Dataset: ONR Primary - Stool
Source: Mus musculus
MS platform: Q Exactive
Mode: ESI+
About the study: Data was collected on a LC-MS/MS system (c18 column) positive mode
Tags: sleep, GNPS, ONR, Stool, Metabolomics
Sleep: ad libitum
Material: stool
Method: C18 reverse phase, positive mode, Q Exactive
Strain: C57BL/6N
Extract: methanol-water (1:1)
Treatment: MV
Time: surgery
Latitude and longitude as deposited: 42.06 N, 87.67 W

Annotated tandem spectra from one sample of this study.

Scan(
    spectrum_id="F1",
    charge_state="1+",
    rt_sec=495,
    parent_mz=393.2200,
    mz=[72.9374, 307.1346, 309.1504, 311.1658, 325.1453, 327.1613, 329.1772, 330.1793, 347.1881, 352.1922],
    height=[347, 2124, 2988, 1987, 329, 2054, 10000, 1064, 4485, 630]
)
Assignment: Not annotated.

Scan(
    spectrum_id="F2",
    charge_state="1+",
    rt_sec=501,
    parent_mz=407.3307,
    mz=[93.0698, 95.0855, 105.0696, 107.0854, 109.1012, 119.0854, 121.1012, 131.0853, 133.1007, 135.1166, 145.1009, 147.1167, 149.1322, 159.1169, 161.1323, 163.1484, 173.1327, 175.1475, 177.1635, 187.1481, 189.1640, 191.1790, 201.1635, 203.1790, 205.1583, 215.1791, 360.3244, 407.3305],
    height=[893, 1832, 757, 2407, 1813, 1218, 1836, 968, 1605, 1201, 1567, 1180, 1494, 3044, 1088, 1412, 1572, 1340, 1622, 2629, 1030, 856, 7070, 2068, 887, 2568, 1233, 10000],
    label=["C7H9+", "C7H11+", "C8H9+", "C8H11+", "C8H13+", "C9H11+", "C9H13+", "C10H11+", "C10H13+", "C10H15+", "C11H13+", "C11H15+", "C11H17+", "C12H15+", "C12H17+", "C12H19+", "C13H17+", "C13H19+", "C13H21+", "C14H19+", "C14H21+", "C14H23+", "C15H21+", "C15H23+", "C14H21O+", "C16H23+ (loss of C13H20O)", "", "precursor"]
)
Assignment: The ion is C29H43O+.

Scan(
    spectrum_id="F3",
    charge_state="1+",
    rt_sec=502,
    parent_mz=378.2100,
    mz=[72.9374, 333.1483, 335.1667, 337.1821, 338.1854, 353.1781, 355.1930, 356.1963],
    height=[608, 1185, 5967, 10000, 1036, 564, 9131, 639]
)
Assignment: Unassigned.

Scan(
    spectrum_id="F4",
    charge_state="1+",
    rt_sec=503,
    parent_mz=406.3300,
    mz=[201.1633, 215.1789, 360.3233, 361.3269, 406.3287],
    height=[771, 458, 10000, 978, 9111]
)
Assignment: No confident match or formula.

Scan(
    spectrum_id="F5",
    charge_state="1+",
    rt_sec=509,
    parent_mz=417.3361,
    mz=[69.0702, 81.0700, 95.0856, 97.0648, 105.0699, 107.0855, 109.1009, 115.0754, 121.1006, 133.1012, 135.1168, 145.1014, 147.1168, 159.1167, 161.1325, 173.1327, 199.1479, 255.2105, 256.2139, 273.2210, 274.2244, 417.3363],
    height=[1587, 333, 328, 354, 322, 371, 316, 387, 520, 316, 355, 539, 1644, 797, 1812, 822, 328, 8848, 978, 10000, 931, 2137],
    label=["C5H9+", "C6H9+", "C7H11+", "C6H9O+", "C8H9+", "", "C8H13+", "C6H11O2+", "C9H13+", "C10H13+", "C10H15+", "C11H13+", "C11H15+", "C12H15+", "C12H17+", "C13H17+", "", "C19H27+ (loss of C8H18O3)", "", "C19H29O+ (loss of C8H16O2)", "", "precursor"]
)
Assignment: [M+H]+ of Tigogenin (C27H44O3); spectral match. C1C(O)CCC2(C)C1CCC1C2CCC2(C)C1CC1OC3(CCC(C)CO3)C(C)C12

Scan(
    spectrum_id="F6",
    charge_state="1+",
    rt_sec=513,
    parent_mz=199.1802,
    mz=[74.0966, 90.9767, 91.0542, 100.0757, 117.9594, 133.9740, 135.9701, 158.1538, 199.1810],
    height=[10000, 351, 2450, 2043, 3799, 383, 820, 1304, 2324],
    label=["C4H12N+ (loss of C7H11NO)", "", "C7H7+ (loss of C4H16N2O)", "C5H10NO+ (loss of C6H13N)", "", "", "", "C9H20NO+ (loss of C2H3N)", "precursor"]
)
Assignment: C11H23N2O+; most likely C11H22N2O as [M+H]+. No structure assigned.
Possible structures for C11H22N2O [M+H]+ (probability): 3-cyclohexyl-1,1-diethylurea, CCN(CC)C(=O)NC1CCCCC1 (38%); something else (62%)

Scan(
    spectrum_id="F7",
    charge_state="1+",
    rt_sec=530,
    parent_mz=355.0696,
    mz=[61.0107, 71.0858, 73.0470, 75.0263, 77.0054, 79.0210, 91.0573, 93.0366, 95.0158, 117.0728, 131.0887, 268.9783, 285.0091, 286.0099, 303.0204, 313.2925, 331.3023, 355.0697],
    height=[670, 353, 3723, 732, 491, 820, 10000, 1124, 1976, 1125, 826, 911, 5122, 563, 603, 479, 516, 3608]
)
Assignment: Unassigned.

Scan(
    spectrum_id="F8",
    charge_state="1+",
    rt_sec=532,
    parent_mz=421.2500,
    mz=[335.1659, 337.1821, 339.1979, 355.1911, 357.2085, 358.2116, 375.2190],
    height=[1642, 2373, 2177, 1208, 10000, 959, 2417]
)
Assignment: No confident match or formula.

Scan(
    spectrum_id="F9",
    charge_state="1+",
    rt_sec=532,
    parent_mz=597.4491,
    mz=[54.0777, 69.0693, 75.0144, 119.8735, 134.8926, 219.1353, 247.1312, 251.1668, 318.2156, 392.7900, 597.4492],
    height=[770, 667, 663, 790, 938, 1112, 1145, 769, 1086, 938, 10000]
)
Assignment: No annotation.

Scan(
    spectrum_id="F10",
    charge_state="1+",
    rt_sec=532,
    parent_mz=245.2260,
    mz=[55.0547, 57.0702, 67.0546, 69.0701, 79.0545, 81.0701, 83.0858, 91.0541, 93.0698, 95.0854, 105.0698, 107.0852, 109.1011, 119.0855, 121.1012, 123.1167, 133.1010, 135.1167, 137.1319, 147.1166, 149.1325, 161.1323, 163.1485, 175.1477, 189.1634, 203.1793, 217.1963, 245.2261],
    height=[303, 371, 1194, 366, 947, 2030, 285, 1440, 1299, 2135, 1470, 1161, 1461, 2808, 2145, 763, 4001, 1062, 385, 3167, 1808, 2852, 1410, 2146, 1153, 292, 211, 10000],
    label=["C4H7+ (loss of C14H22)", "C4H9+ (loss of C14H20)", "C5H7+ (loss of C13H22)", "C5H9+ (loss of C13H20)", "C6H7+ (loss of C12H22)", "C6H9+ (loss of C12H20)", "C6H11+ (loss of C12H18)", "C7H7+ (loss of C11H22)", "C7H9+ (loss of C11H20)", "C7H11+ (loss of C11H18)", "C8H9+ (loss of C10H20)", "C8H11+ (loss of C10H18)", "C8H13+ (loss of C10H16)", "C9H11+ (loss of C9H18)", "C9H13+ (loss of C9H16)", "C9H15+ (loss of C9H14)", "C10H13+ (loss of C8H16)", "C10H15+ (loss of C8H14)", "C10H17+ (loss of C8H12)", "C11H15+ (loss of C7H14)", "C11H17+ (loss of C7H12)", "C12H17+ (loss of C6H12)", "C12H19+ (loss of C6H10)", "C13H19+ (loss of C5H10)", "C14H21+ (loss of C4H8)", "C15H23+ (loss of C3H6)", "", "precursor"]
)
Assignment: The ion is C18H29+.

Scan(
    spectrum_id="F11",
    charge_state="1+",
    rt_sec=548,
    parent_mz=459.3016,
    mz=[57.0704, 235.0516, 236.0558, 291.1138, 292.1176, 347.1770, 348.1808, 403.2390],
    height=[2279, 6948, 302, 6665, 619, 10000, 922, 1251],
    label=["C4H9+", "C12H12O3P+", "", "C16H20O3P+ (loss of C12H24)", "", "C20H28O3P+ (loss of C8H16)", "", "C24H36O3P+ (loss of C4H8)"]
)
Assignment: C28H44O3P+; most likely C28H43O3P as [M+H]+. No structure assigned.
Possible structures for C28H43O3P [M+H]+ (probability): bis(2,4-ditert-butylphenyl) hydrogen phosphite, CC(C)(C)c1ccc(OP(O)Oc2ccc(C(C)(C)C)cc2C(C)(C)C)c(C(C)(C)C)c1 (49%); bis(3,5-ditert-butylphenyl) hydrogen phosphite, CC(C)(C)c1cc(OP(O)Oc2cc(C(C)(C)C)cc(C(C)(C)C)c2)cc(C(C)(C)C)c1 (3%); bis(3,4-ditert-butylphenyl) hydrogen phosphite, CC(C)(C)c1ccc(OP(O)Oc2ccc(C(C)(C)C)c(C(C)(C)C)c2)cc1C(C)(C)C (3%); something else (45%)

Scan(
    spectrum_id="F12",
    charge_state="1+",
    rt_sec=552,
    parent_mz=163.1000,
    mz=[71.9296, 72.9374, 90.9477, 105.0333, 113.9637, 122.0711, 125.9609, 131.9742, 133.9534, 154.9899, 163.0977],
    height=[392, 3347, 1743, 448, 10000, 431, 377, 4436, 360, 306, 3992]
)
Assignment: Unknown.

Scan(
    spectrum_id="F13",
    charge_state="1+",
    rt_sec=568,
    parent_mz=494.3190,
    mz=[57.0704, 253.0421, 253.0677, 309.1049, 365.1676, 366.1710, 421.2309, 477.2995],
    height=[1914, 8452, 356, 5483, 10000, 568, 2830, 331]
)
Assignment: Unknown.

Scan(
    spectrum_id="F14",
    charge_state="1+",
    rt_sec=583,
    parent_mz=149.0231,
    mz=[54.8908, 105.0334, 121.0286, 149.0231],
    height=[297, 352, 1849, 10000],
    label=["", "C7H5O+ (loss of CO2)", "C7H5O2+ (loss of CO)", "precursor"]
)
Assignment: The ion is C8H5O3+.

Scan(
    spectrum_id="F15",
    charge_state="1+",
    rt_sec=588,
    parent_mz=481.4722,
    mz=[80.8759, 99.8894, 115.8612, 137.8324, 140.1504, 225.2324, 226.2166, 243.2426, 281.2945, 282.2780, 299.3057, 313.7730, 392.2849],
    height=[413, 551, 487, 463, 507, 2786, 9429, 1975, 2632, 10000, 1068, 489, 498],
    label=["", "", "", "", "", "C14H29N2+", "C14H28NO+", "C14H31N2O+", "C18H37N2+", "C18H36NO+ (loss of C12H25NO)", "C18H39N2O+ (loss of C12H22O)", "", ""]
)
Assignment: C30H61N2O2+; most likely C30H60N2O2 as [M+H]+. No structure assigned.
Possible structures for C30H60N2O2 [M+H]+ (probability): CCCCCCCCCCCCCCCC(=O)NCCNC(=O)CCCCCCCCCCC (in silico) (18%); something else (82%)

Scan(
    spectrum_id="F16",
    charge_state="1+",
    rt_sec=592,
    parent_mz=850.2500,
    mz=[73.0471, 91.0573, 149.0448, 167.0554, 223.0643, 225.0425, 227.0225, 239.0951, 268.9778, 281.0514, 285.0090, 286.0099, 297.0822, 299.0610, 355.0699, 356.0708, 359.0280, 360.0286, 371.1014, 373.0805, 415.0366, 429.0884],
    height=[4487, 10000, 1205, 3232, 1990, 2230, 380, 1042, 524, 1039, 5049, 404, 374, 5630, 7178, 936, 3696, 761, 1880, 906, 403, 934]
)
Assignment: Not annotated.

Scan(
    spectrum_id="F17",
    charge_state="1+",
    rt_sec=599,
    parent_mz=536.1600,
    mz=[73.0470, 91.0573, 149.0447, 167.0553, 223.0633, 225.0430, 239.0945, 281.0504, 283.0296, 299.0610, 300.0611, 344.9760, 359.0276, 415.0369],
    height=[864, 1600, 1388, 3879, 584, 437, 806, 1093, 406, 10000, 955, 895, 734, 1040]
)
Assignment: No confident match or formula.

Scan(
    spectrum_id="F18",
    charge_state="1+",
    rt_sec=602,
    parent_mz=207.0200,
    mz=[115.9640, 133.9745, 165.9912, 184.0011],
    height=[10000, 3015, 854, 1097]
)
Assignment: Not annotated.

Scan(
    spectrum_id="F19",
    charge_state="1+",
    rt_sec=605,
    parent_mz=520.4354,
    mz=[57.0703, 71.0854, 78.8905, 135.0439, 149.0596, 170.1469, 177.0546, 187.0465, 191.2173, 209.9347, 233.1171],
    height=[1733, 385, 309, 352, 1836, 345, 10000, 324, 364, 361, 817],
    label=["C4H9+", "", "", "", "C9H9O2+", "", "C10H9O3+", "", "", "", "C14H17O3+"]
)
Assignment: C32H58NO4+; most likely C32H54O4 as [M+NH4]+. No structure assigned.

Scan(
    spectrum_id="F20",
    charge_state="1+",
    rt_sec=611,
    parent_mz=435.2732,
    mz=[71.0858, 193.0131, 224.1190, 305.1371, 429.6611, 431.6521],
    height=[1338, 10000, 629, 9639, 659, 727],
    label=["C5H11+", "C9H5O5+", "", "C17H21O5+ (loss of C8H18O)", "", ""]
)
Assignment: C25H39O6+; most likely C25H38O6 as [M+H]+. No structure assigned. Likely class: Benzene and substituted derivatives.
Possible structures for C25H38O6 [M+H]+ (probability): 2,5-bis(2-ethylhexoxycarbonyl)benzoic acid, CCCCC(CC)COC(=O)c1ccc(C(=O)OCC(CC)CCCC)c(C(=O)O)c1 (10%); 2,4-Di-(2-ethylhexyl) trimellitate, CCCCC(CC)COC(=O)c1ccc(C(=O)O)c(C(=O)OCC(CC)CCCC)c1 (6%); 3,4-bis(2-ethylhexoxycarbonyl)benzoic acid, CCCCC(CC)COC(=O)c1ccc(C(=O)O)cc1C(=O)OCC(CC)CCCC (6%); 2,5-bis(octoxycarbonyl)benzoic acid, CCCCCCCCOC(=O)c1ccc(C(=O)OCCCCCCCC)c(C(=O)O)c1 (4%); something else (74%)

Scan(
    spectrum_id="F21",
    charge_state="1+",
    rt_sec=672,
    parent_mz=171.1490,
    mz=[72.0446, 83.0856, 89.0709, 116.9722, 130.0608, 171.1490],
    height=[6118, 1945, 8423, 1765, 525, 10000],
    label=["C3H6NO+ (loss of C6H13N)", "C6H11+ (loss of C3H8N2O)", "C3H9N2O+ (loss of C6H10)", "", "", "precursor"]
)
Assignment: C9H19N2O+; most likely C9H18N2O as [M+H]+. No structure assigned.
Possible structures for C9H18N2O [M+H]+ (probability): 3-Cyclohexyl-1,1-dimethylurea, CN(C)C(=O)NC1CCCCC1 (28%); 3-(cyclohexylamino)propanamide, NC(=O)CCNC1CCCCC1 (4%); something else (68%)

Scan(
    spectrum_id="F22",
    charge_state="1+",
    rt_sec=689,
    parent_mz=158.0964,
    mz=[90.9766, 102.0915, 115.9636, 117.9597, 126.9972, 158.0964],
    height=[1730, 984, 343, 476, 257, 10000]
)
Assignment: No confident match or formula.
